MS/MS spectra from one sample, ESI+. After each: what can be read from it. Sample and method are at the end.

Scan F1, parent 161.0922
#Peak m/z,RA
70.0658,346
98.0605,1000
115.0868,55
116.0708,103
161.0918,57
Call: C6H13N2O3+; most likely C6H12N2O3 as [M+H]+. No structure assigned. Class: Carboxylic acids and derivatives. Collision energy 30.
Ranked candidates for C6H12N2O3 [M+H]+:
2-amino-5-formamidopentanoic acid, NC(CCCNC=O)C(=O)O: 18%
Homoglutamine, NC(=O)CCCC(N)C(=O)O: 6%
something else: 76%
Assigned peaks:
70.0658: C4H8N+
98.0605: C5H8NO+
115.0868: C5H11N2O+
116.0708: C5H10NO2+
161.0918: C6H13N2O3+ (precursor)

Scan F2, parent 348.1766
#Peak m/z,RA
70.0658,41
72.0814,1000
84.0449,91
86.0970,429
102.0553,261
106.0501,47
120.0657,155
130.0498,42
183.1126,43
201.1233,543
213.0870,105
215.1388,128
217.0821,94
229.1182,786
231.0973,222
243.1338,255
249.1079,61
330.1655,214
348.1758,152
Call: C14H26N3O7+; most likely C14H25N3O7 as [M+H]+. No structure assigned. Class: Polypeptides. Collision energy 30.
Assigned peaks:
70.0658: C4H8N+
72.0814: C4H10N+
84.0449: C4H6NO+
86.0970: C5H12N+
102.0553: C4H8NO2+
106.0501: C3H8NO3+
120.0657: C4H10NO3+
130.0498: C5H8NO3+
183.1126: C9H15N2O2+
201.1233: C9H17N2O3+
213.0870: C9H13N2O4+
215.1388: C10H19N2O3+
217.0821: C8H13N2O5+
229.1182: C10H17N2O4+
231.0973: C9H15N2O5+
243.1338: C11H19N2O4+
249.1079: C9H17N2O6+
330.1655: C14H24N3O6+
348.1758: C14H26N3O7+ (precursor)

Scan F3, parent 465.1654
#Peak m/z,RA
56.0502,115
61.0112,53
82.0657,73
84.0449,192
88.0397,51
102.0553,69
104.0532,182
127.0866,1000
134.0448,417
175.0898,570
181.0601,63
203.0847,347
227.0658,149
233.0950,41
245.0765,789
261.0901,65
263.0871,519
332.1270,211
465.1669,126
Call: C17H29N4O9S+; most likely C17H28N4O9S as [M+H]+. No structure assigned. Class: Polypeptides. Collision energy 30.
Ranked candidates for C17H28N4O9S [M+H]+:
CSCCC(NC(=O)C(C)N)C(=O)NC(CCC(=O)O)C(=O)NC(CC(=O)O)C(=O)O (in silico): 18%
something else: 82%
Assigned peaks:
56.0502: C3H6N+
61.0112: C2H5S+
82.0657: C5H8N+
84.0449: C4H6NO+
88.0397: C3H6NO2+
102.0553: C4H8NO2+
104.0532: C4H10NS+
127.0866: C6H11N2O+
134.0448: C4H8NO4+
175.0898: C7H15N2OS+
181.0601: C8H9N2O3+
227.0658: C9H11N2O5+
245.0765: C9H13N2O6+
261.0901: C10H17N2O4S+
263.0871: C9H15N2O7+
332.1270: C13H22N3O5S+
465.1669: C17H29N4O9S+ (precursor)

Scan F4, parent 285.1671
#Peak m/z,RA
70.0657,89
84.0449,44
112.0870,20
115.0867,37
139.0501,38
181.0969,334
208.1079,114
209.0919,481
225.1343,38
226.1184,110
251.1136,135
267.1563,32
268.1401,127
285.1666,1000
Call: C11H21N6O3+; most likely C11H20N6O3 as [M+H]+. No structure assigned. Class: Carboxylic acids and derivatives. Collision energy 30.
Ranked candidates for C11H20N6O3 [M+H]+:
N=C(N)NCCCC1NC(=O)C(CCC(N)=O)NC1=O (in silico): 14%
something else: 86%
Assigned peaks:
70.0657: C4H8N+
84.0449: C4H6NO+
112.0870: C5H10N3+
115.0867: C5H11N2O+
139.0501: C6H7N2O2+
181.0969: C9H13N2O2+
208.1079: C10H14N3O2+
225.1343: C10H17N4O2+
226.1184: C10H16N3O3+
267.1563: C11H19N6O2+
268.1401: C11H18N5O3+
285.1666: C11H21N6O3+ (precursor)

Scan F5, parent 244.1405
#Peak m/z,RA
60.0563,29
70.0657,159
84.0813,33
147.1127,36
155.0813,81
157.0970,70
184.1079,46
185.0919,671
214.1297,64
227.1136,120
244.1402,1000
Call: C9H18N5O3+; most likely C9H17N5O3 as [M+H]+. No structure assigned. Class: Carboxylic acids and derivatives. Collision energy 30.
Ranked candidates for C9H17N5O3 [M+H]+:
N=C(N)NCCCC1NC(=O)C(CO)NC1=O (in silico): 11%
something else: 89%
Assigned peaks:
70.0657: C4H8N+
84.0813: C5H10N+
147.1127: C6H15N2O2+
155.0813: C7H11N2O2+
157.0970: C7H13N2O2+
184.1079: C8H14N3O2+
185.0919: C8H13N2O3+
214.1297: C8H16N5O2+
227.1136: C9H15N4O3+
244.1402: C9H18N5O3+ (precursor)
